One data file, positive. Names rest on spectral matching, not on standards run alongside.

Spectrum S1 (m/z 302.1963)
55.0548;95 [C4H7+], 70.0655;55 [C4H8N+ pyrrolinium (proline/pyrrolidine immonium)], 82.0652;70 [C5H8N+], 83.0737;511, 84.0810;114 [C5H10N+],
96.0810;94 [C6H10N+], 110.0969;126 [C7H12N+], 122.0967;102 [C8H12N+], 124.1122;416 [C8H14N+], 140.1075;195 [C8H14NO+ (*CC1CC[N+]2([O-])CCCC12)],
141.1149;98, 158.1177;1000 [C8H16NO2+ (*OCC1CC[N+]2([O-])CCCC12)], 215.0194;48, 302.1969;309 [C15H28NO5+ precursor]
Assignment: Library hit: Trachelanthine; C15H27NO5; [M+H]+; CC(C)C(O)(C(=O)OCC1CC[N+]2([O-])CCCC12)C(C)O. Eluted at 10.7 min.

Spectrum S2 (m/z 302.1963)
50.0761;36, 55.0548;84 [C4H7+], 55.9366;37, 70.0656;90 [C4H8N+ pyrrolinium (proline/pyrrolidine immonium)], 71.0859;50,
79.0550;52, 81.0703;59, 83.0736;631, 84.0810;282 [C5H10N+], 97.0890;46,
110.0967;114 [C7H12N+], 122.0967;199 [C8H12N+], 124.1122;473 [C8H14N+], 140.1069;251 [C8H14NO+ (*CC1CC[N+]2([O-])CCCC12)], 141.1152;113,
144.8522;42, 158.1177;1000 [C8H16NO2+ (*OCC1CC[N+]2([O-])CCCC12)], 302.1971;532 [C15H28NO5+ precursor]
Assignment: [M+H]+ of Trachelanthine (C15H27NO5); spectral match. CC(C)C(O)(C(=O)OCC1CC[N+]2([O-])CCCC12)C(C)O. Eluted at 10.5 min.

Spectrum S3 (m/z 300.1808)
55.0550;310 [C4H7+], 55.0569;48, 63.9496;41, 67.0548;65 [C5H7+], 68.0499;84 [C4H6N+],
70.0655;160 [C4H8N+], 75.0547;42, 81.0700;66 [C6H9+], 82.0653;264 [C5H8N+], 83.0736;660,
84.0810;299 [C5H10N+], 91.0545;89 [C7H7+], 94.0653;61 [C6H8N+], 96.0811;79 [C6H10N+], 97.0888;70,
110.0968;185 [C7H12N+], 121.0650;47 [C8H9O+], 122.0966;277 [C8H12N+], 124.1124;1000 [C8H14N+], 136.0613;61 [C4H10NO4+],
140.1072;269 [C8H14NO+], 141.1149;54, 142.1228;89 [C8H16NO+], 158.1177;766 [C8H16NO2+], 170.9763;63,
300.1813;436 [C15H26NO5+ precursor]
Assignment: Ion formula C15H26NO5+; adduct and structure open. Class: Pyrrolizidines. (p = 1.00). Eluted at 10.7 min.

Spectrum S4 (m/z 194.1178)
53.0391;52 [C4H5+], 58.0660;231 [C3H8N+], 59.0498;36, 67.0547;102 [C5H7+], 69.0704;28,
70.9422;52, 79.0548;244 [C6H7+], 81.0703;112 [C6H9+], 86.9431;43, 88.9528;39,
91.0544;161 [C7H7+], 93.0702;59 [C7H9+], 93.1218;28, 95.0494;121 [C6H7O+ (loss of C5H9NO)], 95.0860;40 [C7H11+ (loss of C4H5NO2)],
105.0451;45, 105.0700;113 [C8H9+ (loss of C3H7NO2)], 107.0497;1000 [C7H7O+ (loss of C4H9NO)], 107.0857;49 [C8H11+ (loss of C3H5NO2)], 107.9604;32,
108.9613;236, 109.9591;748, 127.9702;52, 135.0444;938 [C8H7O2+ (loss of C3H9N)], 138.0341;33,
157.9295;28, 163.0391;170, 194.1173;271 [C11H16NO2+ precursor]
Assignment: Likely formula C11H15NO2 ([M+H]+, ion C11H16NO2+). (p = 0.95). Eluted at 10.6 min.

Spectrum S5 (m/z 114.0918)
53.0027;157 [C3HO+ (loss of C3H11N)], 53.0391;38 [C4H5+ (loss of C2H7NO)], 55.0185;55 [C3H3O+ (loss of C3H9N)], 55.0551;716 [C4H7+ (loss of C2H5NO)], 58.0293;28,
60.0448;65 [C2H6NO+ (loss of C4H6)], 61.0109;62, 62.9901;50, 67.0547;78 [C5H7+ (loss of CH5NO)], 69.0707;610 [C5H9+ (loss of CH3NO)],
70.0655;45 [C4H8N+ (loss of C2H4O)], 71.0299;350, 72.0812;81 [C4H10N+ (loss of C2H2O)], 73.0473;43, 73.0654;248 [C4H9O+ (loss of C2H3N)],
79.0214;70, 79.0545;230 [C6H7+ (loss of H2O + NH3)], 80.0345;217, 84.0810;45 [C5H10N+ (loss of CH2O)], 86.0603;43 [C4H8NO+ (loss of C2H4)],
91.0581;589, 96.0810;168 [C6H10N+ (loss of H2O)], 97.0653;64 [C6H9O+ (loss of NH3)], 100.0246;43, 114.0918;1000 [C6H12NO+ precursor]
Assignment: Ion formula C6H12NO+; adduct and structure open. (p = 0.99). Eluted at 10.6 min.

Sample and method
Acquired on: Thermo-Fisher Q-Orbitrap MS/MS
Preparation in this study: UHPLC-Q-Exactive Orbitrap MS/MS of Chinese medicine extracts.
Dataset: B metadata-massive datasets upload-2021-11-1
